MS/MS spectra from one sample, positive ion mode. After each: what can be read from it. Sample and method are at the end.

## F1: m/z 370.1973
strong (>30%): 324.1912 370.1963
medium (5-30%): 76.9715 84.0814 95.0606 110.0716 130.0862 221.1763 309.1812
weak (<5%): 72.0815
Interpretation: C17H28N3O6+; most likely C17H27N3O6 as [M+H]+. No structure assigned. Eluted at 2.1 min.
Possible structures for C17H27N3O6 [M+H]+ (probability): O=C(O)CCCCCCCCC(O)C(=O)NC(Cc1cnc[nH]1)C(=O)O (in silico) 0.09; O=C(O)CCCCCCCC(O)CC(=O)NC(Cc1cnc[nH]1)C(=O)O (in silico) 0.05; not listed 0.86
Peak assignments: 370.1963: precursor; 324.1912: C16H26N3O4+ (loss of CH2O2); 309.1812: C16H25N2O4+ (loss of CH3NO2); 130.0862: C6H12NO2+; 110.0716: C5H8N3+; 95.0606: C5H7N2+; 84.0814: C5H10N+; 72.0815: C4H10N+

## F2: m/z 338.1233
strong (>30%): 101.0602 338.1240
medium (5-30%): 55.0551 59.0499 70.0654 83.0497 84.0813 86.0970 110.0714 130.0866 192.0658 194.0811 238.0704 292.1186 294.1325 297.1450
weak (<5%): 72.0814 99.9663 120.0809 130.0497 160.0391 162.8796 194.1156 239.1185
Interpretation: The ion is C16H20NO7+. Eluted at 2.4 min.
Peak assignments: 338.1240: precursor; 292.1186: C15H18NO5+ (loss of CH2O2); 238.0704: C11H12NO5+ (loss of C5H8O2); 194.0811: C10H12NO3+ (loss of C6H8O4); 192.0658: C10H10NO3+ (loss of C6H10O4); 160.0391: C9H6NO2+ (loss of C7H14O5); 130.0866: C6H12NO2+; 130.0497: C5H8NO3+; 120.0809: C8H10N+; 101.0602: C5H9O2+; 86.0970: C5H12N+; 84.0813: C5H10N+; 83.0497: C5H7O+; 72.0814: C4H10N+; 70.0654: C4H8N+; 59.0499: C3H7O+; 55.0551: C4H7+

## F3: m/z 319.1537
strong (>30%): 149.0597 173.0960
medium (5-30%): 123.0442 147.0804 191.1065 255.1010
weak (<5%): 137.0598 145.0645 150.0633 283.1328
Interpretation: Tentative composition C18H23O5+. Eluted at 2.6 min.
Peak assignments: 283.1328: C18H19O3+ (loss of 2 H2O); 255.1010: C16H15O3+ (loss of C2H8O2); 191.1065: C12H15O2+ (loss of C6H8O3); 173.0960: C12H13O+ (loss of C6H10O4); 149.0597: C9H9O2+ (loss of C9H14O3); 147.0804: C10H11O+ (loss of C8H12O4); 145.0645: C10H9O+ (loss of C8H14O4); 137.0598: C8H9O2+ (loss of C10H14O3); 123.0442: C7H7O2+ (loss of C11H16O3)

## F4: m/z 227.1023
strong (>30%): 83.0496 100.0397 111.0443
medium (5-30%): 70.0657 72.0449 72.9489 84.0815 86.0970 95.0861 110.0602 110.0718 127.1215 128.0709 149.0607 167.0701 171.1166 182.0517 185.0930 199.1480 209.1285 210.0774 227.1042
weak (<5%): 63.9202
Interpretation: The ion is C10H15N2O4+. Eluted at 2.4 min.
Peak assignments: 227.1042: precursor; 185.0930: C8H13N2O3+ (loss of C2H2O); 167.0701: C9H11O3+ (loss of CH4N2O); 149.0607: C9H9O2+ (loss of CH6N2O2); 128.0709: C6H10NO2+ (loss of C4H5NO2); 111.0443: C6H7O2+ (loss of C4H8N2O2); 110.0602: C6H8NO+ (loss of C4H7NO3); 100.0397: C4H6NO2+ (loss of C6H9NO2); 95.0861: C7H11+ (loss of C3H4N2O4); 86.0970: C5H12N+ (loss of C5H3NO4); 84.0815: C5H10N+ (loss of C5H5NO4); 83.0496: C5H7O+ (loss of C5H8N2O3); 72.0449: C3H6NO+ (loss of C7H9NO3); 70.0657: C4H8N+ (loss of C6H7NO4)

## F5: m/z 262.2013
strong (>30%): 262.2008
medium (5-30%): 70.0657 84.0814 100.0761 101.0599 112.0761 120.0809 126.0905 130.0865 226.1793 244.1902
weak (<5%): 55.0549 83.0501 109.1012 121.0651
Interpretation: Tentative composition C13H28NO4+. Eluted at 2.5 min.
Peak assignments: 262.2008: precursor; 244.1902: C13H26NO3+ (loss of H2O); 130.0865: C6H12NO2+ (loss of C7H16O2); 121.0651: C8H9O+ (loss of C5H19NO3); 120.0809: C8H10N+ (loss of C5H18O4); 112.0761: C6H10NO+ (loss of C7H18O3); 109.1012: C8H13+ (loss of C5H15NO4); 101.0599: C5H9O2+ (loss of C8H19NO2); 100.0761: C5H10NO+ (loss of C8H18O3); 84.0814: C5H10N+ (loss of C8H18O4); 83.0501: C5H7O+ (loss of C8H21NO3); 70.0657: C4H8N+ (loss of C9H20O4); 55.0549: C4H7+

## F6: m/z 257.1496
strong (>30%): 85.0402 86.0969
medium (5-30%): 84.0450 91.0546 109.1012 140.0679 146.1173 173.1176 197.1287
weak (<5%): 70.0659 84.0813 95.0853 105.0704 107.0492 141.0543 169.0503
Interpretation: Tentative composition C12H21N2O4+. This ion alone may not settle the call. Eluted at 2.2 min.
Peak assignments: 197.1287: C10H17N2O2+ (loss of C2H4O2); 173.1176: C9H17O3+ (loss of C3H4N2O); 169.0503: C8H9O4+ (loss of C4H12N2); 146.1173: C7H16NO2+ (loss of C5H5NO2); 109.1012: C8H13+ (loss of C4H8N2O4); 107.0492: C7H7O+ (loss of C5H14N2O3); 95.0853: C7H11+ (loss of C5H10N2O4); 91.0546: C7H7+ (loss of C5H14N2O4); 86.0969: C5H12N+ (loss of C7H9NO4); 85.0402: C3H5N2O+ (loss of C9H16O3); 84.0450: C4H6NO+ (loss of C8H15NO3); 70.0659: C4H8N+ (loss of C8H13NO4)

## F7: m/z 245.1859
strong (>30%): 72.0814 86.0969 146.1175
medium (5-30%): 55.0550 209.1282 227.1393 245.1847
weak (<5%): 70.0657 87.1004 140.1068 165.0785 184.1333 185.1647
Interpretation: Level 3: related to the [M+H]+ ion of ValylIsoleucine, CCC(C)C(NC(=O)C(N)C(C)C)C(=O)O, with +CH2 (+14.0157 Da). That gives C12H24N2O3 ([M+H]+). The formula is firmer than the structure. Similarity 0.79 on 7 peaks. Eluted at 2.7 min.
Peak assignments: 245.1847: precursor; 185.1647: C10H21N2O+ (loss of C2H4O2); 146.1175: C7H16NO2+ (loss of C5H9NO); 86.0969: C5H12N+ (loss of C7H13NO3); 72.0814: C4H10N+ (loss of C8H15NO3); 70.0657: C4H8N+ (loss of C8H17NO3); 55.0550: C4H7+ (loss of C8H18N2O3)

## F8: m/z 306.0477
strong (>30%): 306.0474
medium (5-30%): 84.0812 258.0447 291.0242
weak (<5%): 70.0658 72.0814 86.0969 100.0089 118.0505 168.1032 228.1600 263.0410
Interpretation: Ion C12H12N5OS2+; neutral C12H11N5OS2, RDBE 10; structure open. Eluted at 2.3 min.
Peak assignments: 306.0474: precursor; 291.0242: C11H9N5OS2+•; 258.0447: C11H8N5OS+ (loss of CH4S); 70.0658: C4H8N+

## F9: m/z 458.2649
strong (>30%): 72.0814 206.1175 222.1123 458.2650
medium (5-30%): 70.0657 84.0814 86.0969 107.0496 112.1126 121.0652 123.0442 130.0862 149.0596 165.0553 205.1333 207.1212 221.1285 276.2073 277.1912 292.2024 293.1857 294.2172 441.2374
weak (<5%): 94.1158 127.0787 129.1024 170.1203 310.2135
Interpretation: C25H36N3O5+; most likely C25H35N3O5 as [M+H]+. No structure assigned. Class: Phenols. Eluted at 2.6 min.
Possible structures for C25H35N3O5 [M+H]+ (probability): NCCCCN(CCCNC(=O)CCc1ccc(O)cc1)C(=O)CCc1ccc(O)c(O)c1 (in silico) 0.10; NCCCCN(CCCNC(=O)CCc1ccc(O)c(O)c1)C(=O)CCc1ccc(O)cc1 (in silico) 0.06; not listed 0.84
Peak assignments: 458.2650: precursor; 441.2374: C25H33N2O5+ (loss of NH3); 294.2172: C16H28N3O2+ (loss of C9H8O3); 293.1857: C16H25N2O3+ (loss of C9H11NO2); 292.2024: C16H26N3O2+ (loss of C9H10O3); 277.1912: C16H25N2O2+ (loss of C9H11NO3); 276.2073: C16H26N3O+ (loss of C9H10O4); 222.1123: C12H16NO3+; 221.1285: C12H17N2O2+; 206.1175: C12H16NO2+; 205.1333: C12H17N2O+; 165.0553: C9H9O3+; 149.0596: C9H9O2+; 130.0862: C6H12NO2+; 123.0442: C7H7O2+; 121.0652: C8H9O+; 112.1126: C7H14N+; 107.0496: C7H7O+; 86.0969: C5H12N+; 84.0814: C5H10N+; 72.0814: C4H10N+; 70.0657: C4H8N+

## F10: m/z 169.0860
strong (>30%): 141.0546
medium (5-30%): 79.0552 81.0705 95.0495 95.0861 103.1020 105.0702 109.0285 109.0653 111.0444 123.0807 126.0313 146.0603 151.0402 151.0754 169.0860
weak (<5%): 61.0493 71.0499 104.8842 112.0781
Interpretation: C9H13O3+; most likely C9H12O3 as [M+H]+. No structure assigned. Eluted at 1.3 min.
Peak assignments: 169.0860: precursor; 151.0754: C9H11O2+ (loss of H2O); 141.0546: C7H9O3+ (loss of C2H4); 126.0313: C6H6O3+•; 123.0807: C8H11O+ (loss of CH2O2); 111.0444: C6H7O2+ (loss of C3H6O); 109.0653: C7H9O+ (loss of C2H4O2); 109.0285: C6H5O2+ (loss of C3H8O); 105.0702: C8H9+ (loss of CH2O2 + H2O); 95.0861: C7H11+ (loss of C2H2O3); 95.0495: C6H7O+ (loss of C3H6O2); 81.0705: C6H9+ (loss of C3H4O3); 79.0552: C6H7+ (loss of C3H6O3); 71.0499: C4H7O+ (loss of C5H6O2)

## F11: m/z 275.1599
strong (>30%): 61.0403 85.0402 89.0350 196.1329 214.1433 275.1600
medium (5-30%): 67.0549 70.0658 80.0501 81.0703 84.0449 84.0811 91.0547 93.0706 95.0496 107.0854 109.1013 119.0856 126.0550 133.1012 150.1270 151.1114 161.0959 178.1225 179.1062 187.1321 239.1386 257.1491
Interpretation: Tentative composition C12H23N2O5+. Eluted at 2.3 min.
Peak assignments: 275.1600: precursor; 257.1491: C12H21N2O4+ (loss of H2O); 239.1386: C12H19N2O3+ (loss of 2 H2O); 214.1433: C11H20NO3+ (loss of CH3NO2); 196.1329: C11H18NO2+ (loss of CH5NO3); 179.1062: C11H15O2+ (loss of CH8N2O3); 178.1225: C11H16NO+ (loss of CH7NO4); 161.0959: C11H13O+ (loss of CH10N2O4); 151.1114: C10H15O+ (loss of C2H8N2O4); 150.1270: C10H16N+ (loss of C2H7NO5); 133.1012: C10H13+ (loss of C2H10N2O5); 126.0550: C6H8NO2+ (loss of C6H15NO3); 119.0856: C9H11+ (loss of C3H12N2O5); 109.1013: C8H13+ (loss of C4H10N2O5); 107.0854: C8H11+ (loss of C4H12N2O5); 95.0496: C6H7O+ (loss of C6H16N2O4); 93.0706: C7H9+ (loss of C5H14N2O5); 91.0547: C7H7+ (loss of C5H16N2O5); 89.0350: C2H5N2O2+ (loss of C10H18O3); 85.0402: C3H5N2O+ (loss of C9H18O4); 84.0811: C5H10N+ (loss of C7H13NO5); 84.0449: C4H6NO+ (loss of C8H17NO4); 81.0703: C6H9+ (loss of C6H14N2O5); 80.0501: C5H6N+ (loss of C7H17NO5); 70.0658: C4H8N+; 67.0549: C5H7+

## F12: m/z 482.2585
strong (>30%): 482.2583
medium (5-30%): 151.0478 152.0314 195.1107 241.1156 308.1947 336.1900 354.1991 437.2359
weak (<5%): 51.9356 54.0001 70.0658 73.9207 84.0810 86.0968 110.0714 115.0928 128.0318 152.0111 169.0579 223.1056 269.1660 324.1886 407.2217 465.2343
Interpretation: C20H37N5NaO7+; most likely C20H37N5O7 as [M+Na]+. No structure assigned. Eluted at 2.4 min.
Peak assignments: 482.2583: precursor; 465.2343: C20H34N4NaO7+ (loss of NH3); 354.1991: C12H28N5O7+ (loss of C8H9Na); 336.1900: C15H27N3NaO4+ (loss of C5H10N2O3); 308.1947: C14H27N3NaO3+ (loss of C6H10N2O4); 269.1660: C17H21N2O+; 241.1156: C9H18N2NaO4+; 223.1056: C9H16N2NaO3+; 195.1107: C8H16N2NaO2+; 151.0478: C5H8N2NaO2+; 128.0318: C3H7NNaO3+; 110.0714: C5H8N3+; 86.0968: C5H12N+; 84.0810: C5H10N+; 70.0658: C4H8N+

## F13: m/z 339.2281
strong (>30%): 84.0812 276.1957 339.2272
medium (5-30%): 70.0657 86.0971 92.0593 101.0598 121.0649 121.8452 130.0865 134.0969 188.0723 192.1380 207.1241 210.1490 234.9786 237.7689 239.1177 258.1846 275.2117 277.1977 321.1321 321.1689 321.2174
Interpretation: Tentative composition C18H31N2O4+. Eluted at 2.5 min.
Possible structures for C18H30N2O4 [M+H]+ (probability): NC(CCCCn1cccc1CCCCCCCC(=O)O)C(=O)O (in silico) 0.16; not listed 0.84
Peak assignments: 339.2272: precursor; 321.2174: C18H29N2O3+ (loss of H2O); 276.1957: C17H26NO2+ (loss of CH5NO2); 275.2117: C17H27N2O+ (loss of CH2O2 + H2O); 210.1490: C12H20NO2+ (loss of C6H11NO2); 192.1380: C12H18NO+ (loss of C6H13NO3); 134.0969: C9H12N+; 130.0865: C6H12NO2+; 121.0649: C8H9O+; 101.0598: C5H9O2+; 86.0971: C5H12N+; 84.0812: C5H10N+; 70.0657: C4H8N+

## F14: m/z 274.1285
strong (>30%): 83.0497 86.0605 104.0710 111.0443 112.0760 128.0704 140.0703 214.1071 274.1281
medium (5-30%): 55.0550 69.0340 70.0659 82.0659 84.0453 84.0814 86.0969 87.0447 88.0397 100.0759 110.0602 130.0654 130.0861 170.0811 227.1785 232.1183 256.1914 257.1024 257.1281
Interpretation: The ion is C12H20NO6+. Eluted at 2.5 min.
Peak assignments: 274.1281: precursor; 257.1024: C12H17O6+ (loss of NH3); 232.1183: C10H18NO5+ (loss of C2H2O); 214.1071: C10H16NO4+ (loss of C2H4O2); 170.0811: C8H12NO3+ (loss of C4H8O3); 140.0703: C7H10NO2+ (loss of C5H10O4); 130.0861: C6H12NO2+ (loss of C6H8O4); 130.0654: C9H8N+ (loss of C3H12O6); 128.0704: C6H10NO2+ (loss of C6H10O4); 112.0760: C6H10NO+ (loss of C6H10O5); 111.0443: C6H7O2+ (loss of C6H13NO4); 110.0602: C6H8NO+ (loss of C6H12O5); 104.0710: C4H10NO2+ (loss of C8H10O4); 100.0759: C5H10NO+ (loss of C7H10O5); 88.0397: C3H6NO2+ (loss of C9H14O4); 87.0447: C4H7O2+ (loss of C8H13NO4); 86.0969: C5H12N+ (loss of C7H8O6); 86.0605: C4H8NO+ (loss of C8H12O5); 84.0814: C5H10N+ (loss of C7H10O6); 84.0453: C4H6NO+ (loss of C8H14O5); 83.0497: C5H7O+ (loss of C7H13NO5); 82.0659: C5H8N+ (loss of C7H12O6); 70.0659: C4H8N+; 69.0340: C4H5O+; 55.0550: C4H7+

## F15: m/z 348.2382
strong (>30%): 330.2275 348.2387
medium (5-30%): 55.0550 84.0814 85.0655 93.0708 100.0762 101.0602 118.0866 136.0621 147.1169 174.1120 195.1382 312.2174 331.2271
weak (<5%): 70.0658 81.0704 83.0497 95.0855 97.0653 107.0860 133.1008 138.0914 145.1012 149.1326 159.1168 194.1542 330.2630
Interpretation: C17H34NO6+; most likely C17H33NO6 as [M+H]+. No structure assigned. Eluted at 2.7 min.
Peak assignments: 348.2387: precursor; 330.2275: C17H32NO5+ (loss of H2O); 312.2174: C17H30NO4+ (loss of 2 H2O); 174.1120: C8H16NO3+ (loss of C9H18O3); 159.1168: C12H15+ (loss of C5H19NO6); 149.1326: C11H17+ (loss of C6H17NO6); 147.1169: C11H15+; 145.1012: C11H13+; 138.0914: C8H12NO+; 133.1008: C10H13+; 118.0866: C5H12NO2+; 107.0860: C8H11+; 101.0602: C5H9O2+; 100.0762: C5H10NO+; 97.0653: C6H9O+; 95.0855: C7H11+; 93.0708: C7H9+; 85.0655: C5H9O+; 84.0814: C5H10N+; 83.0497: C5H7O+; 81.0704: C6H9+; 70.0658: C4H8N+; 55.0550: C4H7+

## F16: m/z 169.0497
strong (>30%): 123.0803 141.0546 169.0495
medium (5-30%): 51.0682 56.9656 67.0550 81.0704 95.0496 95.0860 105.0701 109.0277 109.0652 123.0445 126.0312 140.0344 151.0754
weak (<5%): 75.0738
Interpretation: C8H9O4+; most likely C8H8O4 as [M+H]+. No structure assigned. Eluted at 1.2 min.
Possible structures for C8H8O4 [M+H]+ (probability): 2,6-Dimethoxyquinone, COC1=CC(=O)C=C(OC)C1=O 0.18; 2,5-Dimethoxy-1,4-benzoquinone, COC1=CC(=O)C(OC)=CC1=O 0.14; 4,5-dimethoxycyclohexa-3,5-diene-1,2-dione, COC1=CC(=O)C(=O)C=C1OC 0.05; 3,5-dimethoxycyclohexa-3,5-diene-1,2-dione, COC1=CC(=O)C(=O)C(OC)=C1 0.04; not listed 0.59
Peak assignments: 169.0495: precursor; 141.0546: C7H9O3+ (loss of CO); 126.0312: C6H6O3+•; 123.0445: C7H7O2+ (loss of CH2O2); 109.0277: C6H5O2+ (loss of C2H4O2); 95.0496: C6H7O+ (loss of C2H2O3); 81.0704: C6H9+ (loss of C2O4); 67.0550: C5H7+ (loss of C3H2O4)

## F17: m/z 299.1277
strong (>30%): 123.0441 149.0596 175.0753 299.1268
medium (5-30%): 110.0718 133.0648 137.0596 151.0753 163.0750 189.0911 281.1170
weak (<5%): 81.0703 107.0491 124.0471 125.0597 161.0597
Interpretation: The ion is C18H19O4+. Eluted at 2.5 min.
Peak assignments: 299.1268: precursor; 281.1170: C18H17O3+ (loss of H2O); 189.0911: C12H13O2+ (loss of C6H6O2); 175.0753: C11H11O2+ (loss of C7H8O2); 163.0750: C10H11O2+ (loss of C8H8O2); 161.0597: C10H9O2+ (loss of C8H10O2); 151.0753: C9H11O2+ (loss of C9H8O2); 149.0596: C9H9O2+ (loss of C9H10O2); 137.0596: C8H9O2+ (loss of C10H10O2); 133.0648: C9H9O+ (loss of C9H10O3); 125.0597: C7H9O2+ (loss of C11H10O2); 123.0441: C7H7O2+ (loss of C11H12O2)

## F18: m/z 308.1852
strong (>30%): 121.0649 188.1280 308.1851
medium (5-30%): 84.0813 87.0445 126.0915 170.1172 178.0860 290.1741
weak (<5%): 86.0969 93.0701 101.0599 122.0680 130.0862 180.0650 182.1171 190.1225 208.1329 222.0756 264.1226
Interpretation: The ion is C17H26NO4+. Eluted at 2.5 min.
Peak assignments: 308.1851: precursor; 222.0756: C11H12NO4+ (loss of C6H14); 208.1329: C12H18NO2+ (loss of C5H8O2); 188.1280: C9H18NO3+ (loss of C8H8O); 178.0860: C10H12NO2+ (loss of C7H14O2); 170.1172: C9H16NO2+ (loss of C8H10O2); 130.0862: C6H12NO2+ (loss of C11H14O2); 126.0915: C7H12NO+ (loss of C10H14O3); 121.0649: C8H9O+ (loss of C9H17NO3); 93.0701: C7H9+; 87.0445: C4H7O2+; 84.0813: C5H10N+

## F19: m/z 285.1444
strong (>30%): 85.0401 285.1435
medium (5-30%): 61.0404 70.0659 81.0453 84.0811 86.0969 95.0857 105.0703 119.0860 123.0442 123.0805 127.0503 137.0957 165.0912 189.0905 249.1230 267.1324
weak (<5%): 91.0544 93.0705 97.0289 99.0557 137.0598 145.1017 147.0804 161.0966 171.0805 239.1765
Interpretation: C13H21N2O5+; most likely C13H20N2O5 as [M+H]+. No structure assigned. Eluted at 2.4 min.
Peak assignments: 285.1435: precursor; 249.1230: C13H17N2O3+ (loss of 2 H2O); 189.0905: C12H13O2+ (loss of CH8N2O3); 171.0805: C12H11O+ (loss of CH10N2O4); 165.0912: C10H13O2+ (loss of C3H8N2O3); 161.0966: C11H13O+ (loss of C2H8N2O4); 137.0957: C9H13O+ (loss of C4H8N2O4); 127.0503: C5H7N2O2+ (loss of C8H14O3); 123.0805: C8H11O+ (loss of C5H10N2O4); 123.0442: C7H7O2+ (loss of C6H14N2O3); 119.0860: C9H11+ (loss of C4H10N2O5); 105.0703: C8H9+ (loss of C5H12N2O5); 99.0557: C4H7N2O+ (loss of C9H14O4); 95.0857: C7H11+ (loss of C6H10N2O5); 91.0544: C7H7+ (loss of C6H14N2O5); 86.0969: C5H12N+ (loss of C8H9NO5); 85.0401: C3H5N2O+; 84.0811: C5H10N+; 81.0453: C4H5N2+; 70.0659: C4H8N+

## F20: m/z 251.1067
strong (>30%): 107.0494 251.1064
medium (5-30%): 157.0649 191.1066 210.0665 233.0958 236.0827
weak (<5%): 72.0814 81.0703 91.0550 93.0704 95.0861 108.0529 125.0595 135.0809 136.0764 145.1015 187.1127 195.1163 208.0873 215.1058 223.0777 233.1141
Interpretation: The ion is C17H15O2+. Eluted at 2.7 min.
Peak assignments: 251.1064: precursor; 233.0958: C17H13O+ (loss of H2O); 195.1163: C15H15+ (loss of C2O2); 157.0649: C11H9O+ (loss of C6H6O); 107.0494: C7H7O+ (loss of C10H8O)

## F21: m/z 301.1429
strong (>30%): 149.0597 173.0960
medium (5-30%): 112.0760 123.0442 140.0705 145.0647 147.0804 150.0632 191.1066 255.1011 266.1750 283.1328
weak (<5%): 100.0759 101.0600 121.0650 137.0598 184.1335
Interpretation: The ion is C18H21O4+. Eluted at 2.6 min.
Peak assignments: 283.1328: C18H19O3+ (loss of H2O); 255.1011: C16H15O3+ (loss of C2H6O); 191.1066: C12H15O2+ (loss of C6H6O2); 173.0960: C12H13O+ (loss of C6H8O3); 149.0597: C9H9O2+ (loss of C9H12O2); 147.0804: C10H11O+ (loss of C8H10O3); 145.0647: C10H9O+ (loss of C8H12O3); 123.0442: C7H7O2+ (loss of C11H14O2); 121.0650: C8H9O+ (loss of C10H12O3); 101.0600: C5H9O2+

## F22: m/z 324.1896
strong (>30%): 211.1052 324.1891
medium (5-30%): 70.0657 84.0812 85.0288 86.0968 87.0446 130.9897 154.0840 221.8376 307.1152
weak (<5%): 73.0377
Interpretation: C14H27N3NaO4+; most likely C14H27N3O4 as [M+Na]+. No structure assigned. Eluted at 2.1 min.
Peak assignments: 324.1891: precursor; 211.1052: C8H16N2NaO3+ (loss of C6H11NO); 154.0840: C6H13NNaO2+ (loss of C8H14N2O2); 87.0446: C4H7O2+; 86.0968: C5H12N+; 85.0288: C4H5O2+; 84.0812: C5H10N+; 70.0657: C4H8N+

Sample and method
Organism or sample type: Rattus norvegicus
MS platform: Q Exactive
Extract: methanol-water methanol-water (1:1)
Strain: Sprague Dawley
Treatment: prebiotic diet (GOS and polydextrose)
Material: feces
Latitude and longitude as deposited: 42.06 N, 87.67 W
Time: time point 2
Method: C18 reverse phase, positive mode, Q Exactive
Title: ONR Primary - Stool and Plasma
MassIVE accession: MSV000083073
